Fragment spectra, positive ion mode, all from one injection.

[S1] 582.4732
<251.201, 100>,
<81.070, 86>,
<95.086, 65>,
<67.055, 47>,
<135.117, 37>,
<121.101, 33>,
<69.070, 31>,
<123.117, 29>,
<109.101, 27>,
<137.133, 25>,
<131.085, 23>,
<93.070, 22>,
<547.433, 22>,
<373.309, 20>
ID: C34H64NO6+; most likely C34H60O6 as [M+NH4]+. No structure assigned. RT = 7.5 min.
Peaks: 547.433 C34H59O5+ loss of H2O + NH3 | 251.201 C16H27O2+ | 137.133 C10H17+ | 135.117 C10H15+ | 131.085 C10H11+ | 123.117 C9H15+ | 121.101 C9H13+ | 109.101 C8H13+ | 95.086 C7H11+ | 93.070 C7H9+ | 81.070 C6H9+ | 69.070 C5H9+ | 67.055 C5H7+

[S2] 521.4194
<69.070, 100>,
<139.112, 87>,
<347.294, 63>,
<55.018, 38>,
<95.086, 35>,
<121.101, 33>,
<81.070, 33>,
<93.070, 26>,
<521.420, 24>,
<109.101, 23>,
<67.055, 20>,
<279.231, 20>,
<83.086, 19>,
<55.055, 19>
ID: C32H57O5+; most likely C32H56O5 as [M+H]+. No structure assigned. RT = 7.5 min.
Peaks: 521.420 precursor | 347.294 C23H39O2+ loss of C9H18O3 | 279.231 C18H31O2+ | 139.112 C9H15O+ | 121.101 C9H13+ | 109.101 C8H13+ | 95.086 C7H11+ | 93.070 C7H9+ | 83.086 C6H11+ | 81.070 C6H9+ | 69.070 C5H9+ | 67.055 C5H7+ | 55.055 C4H7+ | 55.018 C3H3O+

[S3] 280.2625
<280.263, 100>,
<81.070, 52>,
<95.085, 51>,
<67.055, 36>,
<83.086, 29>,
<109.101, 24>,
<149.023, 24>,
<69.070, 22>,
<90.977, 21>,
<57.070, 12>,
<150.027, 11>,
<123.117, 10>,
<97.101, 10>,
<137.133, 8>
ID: Composition C18H34NO+; not identified further. RT = 7.5 min.
Peaks: 280.263 precursor | 137.133 C10H17+ loss of C8H17NO | 123.117 C9H15+ loss of C9H19NO | 109.101 C8H13+ loss of C10H21NO | 97.101 C7H13+ loss of C11H21NO | 95.085 C7H11+ loss of C11H23NO | 83.086 C6H11+ loss of C12H23NO | 81.070 C6H9+ loss of C12H25NO | 69.070 C5H9+ | 67.055 C5H7+ | 57.070 C4H9+

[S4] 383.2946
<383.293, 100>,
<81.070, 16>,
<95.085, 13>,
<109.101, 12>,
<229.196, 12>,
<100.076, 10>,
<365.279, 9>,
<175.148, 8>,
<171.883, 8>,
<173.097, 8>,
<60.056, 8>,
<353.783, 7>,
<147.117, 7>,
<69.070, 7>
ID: Composition C26H39O2+; not identified further. RT = 7.6 min.
Peaks: 383.293 precursor | 229.196 C17H25+ loss of C9H14O2 | 175.148 C13H19+ | 173.097 C12H13O+ | 147.117 C11H15+ | 109.101 C8H13+ | 95.085 C7H11+ | 81.070 C6H9+ | 69.070 C5H9+
Candidates for C26H40O3 [M+H-H2O]+, with the chance of each: Inecalcitol, CC(CC#CC(C)(C)O)C1CCC2C(=CC=C3CC(O)CC(O)C3)CCCC21C, p=0.19 | CC(C)CC=CCC1CCC2C1(C)CCC1C23C=CC2(CC(O)CCC12C)OO3, p=0.06 | other, p=0.75

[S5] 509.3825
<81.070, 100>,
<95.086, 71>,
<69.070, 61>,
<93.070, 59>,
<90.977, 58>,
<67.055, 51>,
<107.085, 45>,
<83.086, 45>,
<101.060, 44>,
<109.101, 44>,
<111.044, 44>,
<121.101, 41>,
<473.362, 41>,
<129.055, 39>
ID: C30H53O6+; most likely C30H52O6 as [M+H]+. No structure assigned. RT = 7.6 min.
Peaks: 473.362 C30H49O4+ loss of 2 H2O | 129.055 C6H9O3+ | 121.101 C9H13+ | 111.044 C6H7O2+ | 109.101 C8H13+ | 107.085 C8H11+ | 101.060 C5H9O2+ | 95.086 C7H11+ | 93.070 C7H9+ | 83.086 C6H11+ | 81.070 C6H9+ | 69.070 C5H9+ | 67.055 C5H7+

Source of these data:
Species: Homo sapiens
Instrument: Q Exactive
Treatment: stored dry (no buffer)
Method: C18 RP UHPLC positive, Q Exactive
Material: stool
Study: Neurogerm Core buffer-stored samples.
Tags: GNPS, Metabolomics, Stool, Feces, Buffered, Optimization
